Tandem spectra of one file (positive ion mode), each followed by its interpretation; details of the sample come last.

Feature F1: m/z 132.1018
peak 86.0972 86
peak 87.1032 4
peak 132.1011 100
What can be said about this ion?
C6H14NO2+; most likely C6H13NO2 as [M+H]+. No structure assigned. Likely class: Carboxylic acids and derivatives. Confidence 0.99. It comes off at 356 s.
Peak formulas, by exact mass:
  132.1011 = C6H14NO2+ (precursor)
  86.0972 = C5H12N+
Candidates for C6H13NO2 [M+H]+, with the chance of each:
  Leucine, CC(C)CC(N)C(=O)O: 0.28
  Isoleucine, CCC(C)C(N)C(=O)O: 0.08
  none of these: 0.64

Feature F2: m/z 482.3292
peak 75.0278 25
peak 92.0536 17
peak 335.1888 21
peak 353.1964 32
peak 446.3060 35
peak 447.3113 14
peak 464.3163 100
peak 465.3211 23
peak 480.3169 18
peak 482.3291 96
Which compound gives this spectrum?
C27H48NO4S+; most likely C27H47NO4S as [M+H]+. No structure assigned. Likely class: Steroids and steroid derivatives. Confidence 0.94. It comes off at 329 s.
Peak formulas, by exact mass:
  482.3291 = C27H48NO4S+ (precursor)
  464.3163 = C27H46NO3S+
  446.3060 = C27H44NO2S+
  92.0536 = C3H10NS+
Candidates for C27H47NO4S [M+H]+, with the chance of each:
  CSCCNC(=O)CCC(C)C1CCC2C3C(O)C(O)C4CC(O)CCC4(C)C3CCC12C: 0.26
  CSCCNC(=O)CCC(C)C1CCC2C3C(O)CC4CC(O)CCC4(C)C3CC(O)C12C: 0.11
  CSCCNC1CCC2(C)C(C1)CC(O)C1C2CC(O)C2(C)C(C(C)CCC(=O)O)CCC12: 0.07
  none of these: 0.56

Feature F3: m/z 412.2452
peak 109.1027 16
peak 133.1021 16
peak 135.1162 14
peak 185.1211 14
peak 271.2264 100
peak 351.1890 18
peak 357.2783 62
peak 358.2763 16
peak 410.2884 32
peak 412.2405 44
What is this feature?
LPE 13:0, C18H38NO7P, [M+H]+; lysophosphatidylethanolamine by its class-specific fragments. It comes off at 368 s.
Peak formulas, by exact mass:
  412.2405 = C18H39NO7P+ (precursor)
  271.2264 = C16H31O3+
  135.1162 = C10H15+
  133.1021 = C10H13+

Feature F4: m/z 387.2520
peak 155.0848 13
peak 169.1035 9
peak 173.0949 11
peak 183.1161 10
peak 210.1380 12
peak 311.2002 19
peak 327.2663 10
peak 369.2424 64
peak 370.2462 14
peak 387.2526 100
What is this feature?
Ion formula C24H35O4+; adduct and structure open. Likely class: Steroids and steroid derivatives. Confidence 1.00. It comes off at 346 s.
Peak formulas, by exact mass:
  387.2526 = C24H35O4+ (precursor)
  369.2424 = C24H33O3+
  311.2002 = C21H27O2+
  183.1161 = C14H15+
  173.0949 = C12H13O+
  155.0848 = C12H11+
Candidates, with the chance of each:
  12alpha-hydroxy-3-oxochola-4,6-dien-24-oate, CC(CCC(=O)O)C1CCC2C3C=CC4=CC(=O)CCC4(C)C3CC(O)C12C as [M+H]+: 0.30
  7alpha,12alpha-dihydroxy-3-oxochol-4-en-24-oate, CC(CCC(=O)O)C1CCC2C3C(O)CC4=CC(=O)CCC4(C)C3CC(O)C12C as [M+H-H2O]+: 0.05
  none of these: 0.65

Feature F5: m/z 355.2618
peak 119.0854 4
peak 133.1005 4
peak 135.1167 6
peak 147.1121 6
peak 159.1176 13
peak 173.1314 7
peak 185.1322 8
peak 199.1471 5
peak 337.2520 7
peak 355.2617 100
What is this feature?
Ion formula C24H35O2+; adduct and structure open. Confidence 1.00. It comes off at 302 s.
Peak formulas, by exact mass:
  355.2617 = C24H35O2+ (precursor)
  337.2520 = C24H33O+
  199.1471 = C15H19+
  185.1322 = C14H17+
  173.1314 = C13H17+
  159.1176 = C12H15+
  135.1167 = C10H15+
  133.1005 = C10H13+
  119.0854 = C9H11+

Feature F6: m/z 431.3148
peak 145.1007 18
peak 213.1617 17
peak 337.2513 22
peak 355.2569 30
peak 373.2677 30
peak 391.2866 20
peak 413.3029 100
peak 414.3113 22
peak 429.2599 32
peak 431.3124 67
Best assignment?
Ion formula C27H43O4+; adduct and structure open. Confidence 0.98. It comes off at 295 s.
Peak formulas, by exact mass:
  431.3124 = C27H43O4+ (precursor)
  413.3029 = C27H41O3+
  391.2866 = C24H39O4+
  337.2513 = C24H33O+
  213.1617 = C16H21+
  145.1007 = C11H13+

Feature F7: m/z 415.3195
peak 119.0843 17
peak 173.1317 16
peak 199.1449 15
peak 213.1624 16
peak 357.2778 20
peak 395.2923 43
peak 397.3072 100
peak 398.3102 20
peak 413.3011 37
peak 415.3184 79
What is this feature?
Ion formula C27H43O3+; adduct and structure open. Likely class: Steroids and steroid derivatives. Confidence 0.99. It comes off at 341 s.
Peak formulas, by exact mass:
  415.3184 = C27H43O3+ (precursor)
  397.3072 = C27H41O2+
  357.2778 = C24H37O2+
  213.1624 = C16H21+
  173.1317 = C13H17+
  119.0843 = C9H11+

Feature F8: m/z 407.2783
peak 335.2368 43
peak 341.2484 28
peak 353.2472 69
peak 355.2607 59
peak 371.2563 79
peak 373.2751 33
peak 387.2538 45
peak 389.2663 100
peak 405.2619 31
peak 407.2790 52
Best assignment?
Ion formula C24H39O5+; adduct and structure open. Confidence 0.98. It comes off at 328 s.
Peak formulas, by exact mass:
  407.2790 = C24H39O5+ (precursor)
  389.2663 = C24H37O4+
  371.2563 = C24H35O3+
  353.2472 = C24H33O2+
  341.2484 = C23H33O2+
  335.2368 = C24H31O+

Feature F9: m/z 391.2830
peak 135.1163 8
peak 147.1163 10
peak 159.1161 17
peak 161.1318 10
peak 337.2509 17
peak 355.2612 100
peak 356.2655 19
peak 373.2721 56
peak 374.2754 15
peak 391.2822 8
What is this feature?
Ion formula C24H39O4+; adduct and structure open. Likely class: Steroids and steroid derivatives. Confidence 1.00. It comes off at 298 s.
Peak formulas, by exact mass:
  391.2822 = C24H39O4+ (precursor)
  373.2721 = C24H37O3+
  355.2612 = C24H35O2+
  337.2509 = C24H33O+
  161.1318 = C12H17+
  159.1161 = C12H15+
  147.1163 = C11H15+
  135.1163 = C10H15+

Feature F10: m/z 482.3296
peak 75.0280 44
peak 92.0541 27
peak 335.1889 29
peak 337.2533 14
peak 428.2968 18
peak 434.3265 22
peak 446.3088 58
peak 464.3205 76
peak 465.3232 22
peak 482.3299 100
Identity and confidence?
C27H48NO4S+; most likely C27H47NO4S as [M+H]+. No structure assigned. Likely class: Steroids and steroid derivatives. Confidence 0.95. It comes off at 326 s.
Peak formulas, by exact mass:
  482.3299 = C27H48NO4S+ (precursor)
  464.3205 = C27H46NO3S+
  446.3088 = C27H44NO2S+
  434.3265 = C26H44NO4+
  428.2968 = C27H42NOS+
  92.0541 = C3H10NS+
Candidates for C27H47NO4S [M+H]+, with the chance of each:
  CSCCNC(=O)CCC(C)C1CCC2C3C(O)C(O)C4CC(O)CCC4(C)C3CCC12C: 0.26
  CSCCNC(=O)CCC(C)C1CCC2C3C(O)CC4CC(O)CCC4(C)C3CC(O)C12C: 0.11
  CSCCNC1CCC2(C)C(C1)CC(O)C1C2CC(O)C2(C)C(C(C)CCC(=O)O)CCC12: 0.07
  none of these: 0.56

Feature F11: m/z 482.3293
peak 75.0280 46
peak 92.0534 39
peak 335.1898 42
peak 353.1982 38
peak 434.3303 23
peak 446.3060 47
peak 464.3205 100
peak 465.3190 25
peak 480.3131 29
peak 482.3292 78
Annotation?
C27H48NO4S+; most likely C27H47NO4S as [M+H]+. No structure assigned. Likely class: Steroids and steroid derivatives. Confidence 0.93. It comes off at 328 s.
Peak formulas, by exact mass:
  482.3292 = C27H48NO4S+ (precursor)
  464.3205 = C27H46NO3S+
  446.3060 = C27H44NO2S+
  92.0534 = C3H10NS+
Candidates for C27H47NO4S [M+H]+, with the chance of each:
  CSCCNC(=O)CCC(C)C1CCC2C3C(O)C(O)C4CC(O)CCC4(C)C3CCC12C: 0.26
  CSCCNC(=O)CCC(C)C1CCC2C3C(O)CC4CC(O)CCC4(C)C3CC(O)C12C: 0.11
  CSCCNC1CCC2(C)C(C1)CC(O)C1C2CC(O)C2(C)C(C(C)CCC(=O)O)CCC12: 0.07
  none of these: 0.56

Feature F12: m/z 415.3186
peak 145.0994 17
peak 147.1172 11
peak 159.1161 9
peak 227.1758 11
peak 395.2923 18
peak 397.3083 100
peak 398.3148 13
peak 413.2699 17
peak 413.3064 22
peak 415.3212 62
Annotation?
Ion formula C27H43O3+; adduct and structure open. Likely class: Steroids and steroid derivatives. Confidence 1.00. It comes off at 342 s.
Peak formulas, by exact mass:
  415.3212 = C27H43O3+ (precursor)
  397.3083 = C27H41O2+
  159.1161 = C12H15+
  147.1172 = C11H15+

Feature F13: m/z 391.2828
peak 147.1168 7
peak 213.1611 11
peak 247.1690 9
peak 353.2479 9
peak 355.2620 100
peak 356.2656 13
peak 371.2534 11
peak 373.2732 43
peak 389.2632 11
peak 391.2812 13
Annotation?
Ion formula C24H39O4+; adduct and structure open. Likely class: Steroids and steroid derivatives. May be an in-source fragment. Confidence 1.00. It comes off at 335 s.
Peak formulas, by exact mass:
  391.2812 = C24H39O4+ (precursor)
  373.2732 = C24H37O3+
  355.2620 = C24H35O2+
  247.1690 = C16H23O2+
  147.1168 = C11H15+

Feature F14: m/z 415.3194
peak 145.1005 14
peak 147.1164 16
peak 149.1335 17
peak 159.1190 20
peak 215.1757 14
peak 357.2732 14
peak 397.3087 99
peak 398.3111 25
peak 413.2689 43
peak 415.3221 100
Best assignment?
Ion formula C27H43O3+; adduct and structure open. Likely class: Steroids and steroid derivatives. Confidence 0.99. It comes off at 345 s.
Peak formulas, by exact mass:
  415.3221 = C27H43O3+ (precursor)
  397.3087 = C27H41O2+
  149.1335 = C11H17+
  147.1164 = C11H15+
  145.1005 = C11H13+

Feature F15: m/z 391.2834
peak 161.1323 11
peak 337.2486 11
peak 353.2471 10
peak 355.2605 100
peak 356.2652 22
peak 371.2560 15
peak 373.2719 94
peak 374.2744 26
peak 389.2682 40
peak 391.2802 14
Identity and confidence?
Ion formula C24H39O4+; adduct and structure open. Likely class: Steroids and steroid derivatives. May be an in-source fragment. Confidence 1.00. It comes off at 333 s.
Peak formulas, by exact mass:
  391.2802 = C24H39O4+ (precursor)
  373.2719 = C24H37O3+
  355.2605 = C24H35O2+
  161.1323 = C12H17+

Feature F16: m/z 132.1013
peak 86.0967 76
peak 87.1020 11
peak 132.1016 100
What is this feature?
C6H14NO2+; most likely C6H13NO2 as [M+H]+. No structure assigned. Likely class: Carboxylic acids and derivatives. Confidence 0.99. It comes off at 307 s.
Peak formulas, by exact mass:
  132.1016 = C6H14NO2+ (precursor)
  86.0967 = C5H12N+
Candidates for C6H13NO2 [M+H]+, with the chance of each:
  Leucine, CC(C)CC(N)C(=O)O: 0.28
  Isoleucine, CCC(C)C(N)C(=O)O: 0.08
  none of these: 0.64

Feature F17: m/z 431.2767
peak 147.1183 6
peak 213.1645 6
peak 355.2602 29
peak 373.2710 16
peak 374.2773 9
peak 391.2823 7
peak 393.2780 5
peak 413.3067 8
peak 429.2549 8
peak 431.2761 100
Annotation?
Ion formula C24H40NaO5+; adduct and structure open. Confidence 0.93. It comes off at 314 s.
Peak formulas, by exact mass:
  431.2761 = C24H40NaO5+ (precursor)
  213.1645 = C16H21+

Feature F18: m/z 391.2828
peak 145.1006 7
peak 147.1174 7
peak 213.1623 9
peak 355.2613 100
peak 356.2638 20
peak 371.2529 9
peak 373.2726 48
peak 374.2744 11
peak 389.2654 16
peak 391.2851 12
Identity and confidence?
Ion formula C24H39O4+; adduct and structure open. Likely class: Steroids and steroid derivatives. May be an in-source fragment. Confidence 1.00. It comes off at 334 s.
Peak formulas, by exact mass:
  391.2851 = C24H39O4+ (precursor)
  373.2726 = C24H37O3+
  355.2613 = C24H35O2+
  213.1623 = C16H21+
  147.1174 = C11H15+
  145.1006 = C11H13+

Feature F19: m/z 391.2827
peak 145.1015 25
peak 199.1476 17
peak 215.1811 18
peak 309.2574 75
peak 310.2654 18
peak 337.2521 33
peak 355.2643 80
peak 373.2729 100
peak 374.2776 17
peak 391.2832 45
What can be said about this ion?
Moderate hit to 12-Ketolithocholic acid, CC(CCC(=O)O)C1CCC2C3CCC4CC(O)CCC4(C)C3CC(=O)C12C; C24H38O4 as [M+H]+. The formula is firmer than the structure. Class: Lipids and lipid-like molecules > Steroids and steroid derivatives. It comes off at 369 s.
Peak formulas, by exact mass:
  391.2832 = C24H39O4+ (precursor)
  373.2729 = C24H37O3+
  355.2643 = C24H35O2+
  337.2521 = C24H33O+
  309.2574 = C23H33+
  199.1476 = C15H19+
  145.1015 = C11H13+

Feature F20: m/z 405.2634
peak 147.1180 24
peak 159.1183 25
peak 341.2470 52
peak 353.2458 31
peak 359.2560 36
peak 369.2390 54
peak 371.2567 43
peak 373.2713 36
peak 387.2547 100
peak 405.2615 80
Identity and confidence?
Ion formula C24H37O5+; adduct and structure open. Likely class: Steroids and steroid derivatives. Confidence 0.99. It comes off at 323 s.
Peak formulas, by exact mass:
  405.2615 = C24H37O5+ (precursor)
  387.2547 = C24H35O4+
  369.2390 = C24H33O3+
  359.2560 = C23H35O3+
  341.2470 = C23H33O2+

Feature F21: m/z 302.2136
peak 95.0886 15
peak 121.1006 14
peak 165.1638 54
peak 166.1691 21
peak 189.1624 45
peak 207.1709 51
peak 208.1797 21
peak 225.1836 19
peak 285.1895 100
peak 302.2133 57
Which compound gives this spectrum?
Ion formula C16H32NO2S+; adduct and structure open. Confidence 0.97. It comes off at 352 s.
Peak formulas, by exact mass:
  302.2133 = C16H32NO2S+ (precursor)
  285.1895 = C16H29O2S+
  225.1836 = C14H25O2+
  189.1624 = C14H21+
  165.1638 = C12H21+
  121.1006 = C9H13+

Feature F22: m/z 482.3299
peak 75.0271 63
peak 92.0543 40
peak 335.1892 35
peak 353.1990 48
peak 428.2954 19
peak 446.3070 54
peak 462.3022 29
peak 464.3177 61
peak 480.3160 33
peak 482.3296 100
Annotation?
C27H48NO4S+; most likely C27H47NO4S as [M+H]+. No structure assigned. Likely class: Steroids and steroid derivatives. Confidence 0.94. It comes off at 326 s.
Peak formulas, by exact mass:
  482.3296 = C27H48NO4S+ (precursor)
  464.3177 = C27H46NO3S+
  446.3070 = C27H44NO2S+
  428.2954 = C27H42NOS+
  75.0271 = C3H7S+
Candidates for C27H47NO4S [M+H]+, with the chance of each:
  CSCCNC(=O)CCC(C)C1CCC2C3C(O)C(O)C4CC(O)CCC4(C)C3CCC12C: 0.26
  CSCCNC(=O)CCC(C)C1CCC2C3C(O)CC4CC(O)CCC4(C)C3CC(O)C12C: 0.11
  CSCCNC1CCC2(C)C(C1)CC(O)C1C2CC(O)C2(C)C(C(C)CCC(=O)O)CCC12: 0.07
  none of these: 0.56

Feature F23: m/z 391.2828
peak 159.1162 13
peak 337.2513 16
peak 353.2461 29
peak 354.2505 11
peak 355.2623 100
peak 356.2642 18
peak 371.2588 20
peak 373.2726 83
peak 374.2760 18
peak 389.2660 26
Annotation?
Ion formula C24H39O4+; adduct and structure open. Likely class: Steroids and steroid derivatives. Confidence 1.00. It comes off at 305 s.
Peak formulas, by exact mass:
  373.2726 = C24H37O3+
  355.2623 = C24H35O2+
  337.2513 = C24H33O+
  159.1162 = C12H15+

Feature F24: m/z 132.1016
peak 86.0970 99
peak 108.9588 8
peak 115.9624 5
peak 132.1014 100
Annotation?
C6H14NO2+; most likely C6H13NO2 as [M+H]+. No structure assigned. Likely class: Carboxylic acids and derivatives. Confidence 0.96. It comes off at 296 s.
Peak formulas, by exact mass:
  132.1014 = C6H14NO2+ (precursor)
  86.0970 = C5H12N+
Candidates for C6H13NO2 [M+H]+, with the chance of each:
  Isoleucine, CCC(C)C(N)C(=O)O: 0.30
  Leucine, CC(C)CC(N)C(=O)O: 0.05
  none of these: 0.65

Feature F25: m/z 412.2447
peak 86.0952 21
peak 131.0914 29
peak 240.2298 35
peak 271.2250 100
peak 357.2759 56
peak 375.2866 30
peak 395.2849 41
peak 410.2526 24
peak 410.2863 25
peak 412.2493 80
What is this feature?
LPE 13:0, C18H38NO7P, [M+H]+; lysophosphatidylethanolamine by its class-specific fragments. It comes off at 369 s.
Peak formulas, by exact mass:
  412.2493 = C18H39NO7P+ (precursor)
  271.2250 = C16H31O3+

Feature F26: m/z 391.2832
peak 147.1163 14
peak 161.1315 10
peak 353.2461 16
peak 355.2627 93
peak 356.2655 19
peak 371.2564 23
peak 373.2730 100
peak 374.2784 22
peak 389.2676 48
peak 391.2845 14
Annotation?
Ion formula C24H39O4+; adduct and structure open. Likely class: Steroids and steroid derivatives. May be an in-source fragment. Confidence 1.00. It comes off at 331 s.
Peak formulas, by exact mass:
  391.2845 = C24H39O4+ (precursor)
  373.2730 = C24H37O3+
  355.2627 = C24H35O2+
  161.1315 = C12H17+
  147.1163 = C11H15+

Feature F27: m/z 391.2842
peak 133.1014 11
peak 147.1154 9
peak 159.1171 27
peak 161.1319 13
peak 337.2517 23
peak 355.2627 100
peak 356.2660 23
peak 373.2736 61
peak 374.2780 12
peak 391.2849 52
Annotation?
Ion formula C24H39O4+; adduct and structure open. Likely class: Steroids and steroid derivatives. Confidence 1.00. It comes off at 313 s.
Peak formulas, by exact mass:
  391.2849 = C24H39O4+ (precursor)
  373.2736 = C24H37O3+
  355.2627 = C24H35O2+
  337.2517 = C24H33O+
  161.1319 = C12H17+
  159.1171 = C12H15+
  147.1154 = C11H15+
  133.1014 = C10H13+

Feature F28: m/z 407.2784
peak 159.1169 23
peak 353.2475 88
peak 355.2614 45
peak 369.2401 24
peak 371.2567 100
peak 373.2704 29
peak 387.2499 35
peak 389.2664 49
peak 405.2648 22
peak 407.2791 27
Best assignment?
Ion formula C24H39O5+; adduct and structure open. Confidence 1.00. It comes off at 300 s.
Peak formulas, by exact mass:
  407.2791 = C24H39O5+ (precursor)
  389.2664 = C24H37O4+
  371.2567 = C24H35O3+
  353.2475 = C24H33O2+
  159.1169 = C12H15+

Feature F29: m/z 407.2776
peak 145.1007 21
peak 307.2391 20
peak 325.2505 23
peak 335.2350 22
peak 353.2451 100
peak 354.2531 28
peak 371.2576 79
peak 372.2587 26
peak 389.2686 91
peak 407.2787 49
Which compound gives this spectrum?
Ion formula C24H39O5+; adduct and structure open. Likely class: Steroids and steroid derivatives. Confidence 1.00. It comes off at 309 s.
Peak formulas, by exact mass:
  407.2787 = C24H39O5+ (precursor)
  389.2686 = C24H37O4+
  371.2576 = C24H35O3+
  353.2451 = C24H33O2+
  335.2350 = C24H31O+
  325.2505 = C23H33O+
  307.2391 = C23H31+
  145.1007 = C11H13+

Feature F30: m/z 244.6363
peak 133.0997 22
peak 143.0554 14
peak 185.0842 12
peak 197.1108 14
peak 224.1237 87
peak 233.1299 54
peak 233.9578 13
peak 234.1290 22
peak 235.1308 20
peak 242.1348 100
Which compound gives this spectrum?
Unassigned. It comes off at 337 s.

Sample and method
Species: Mus musculus
Instrument: maXis
Run details: treatment: high-fat diet; antibiotics: none; method: reverse phase C18, ESI positive, maXis Impact HD; time: 5 months; health: NASH driven HCC, TGFbrko; strain: FVB; extract: ethanol-water (9:1); material: feces
Title: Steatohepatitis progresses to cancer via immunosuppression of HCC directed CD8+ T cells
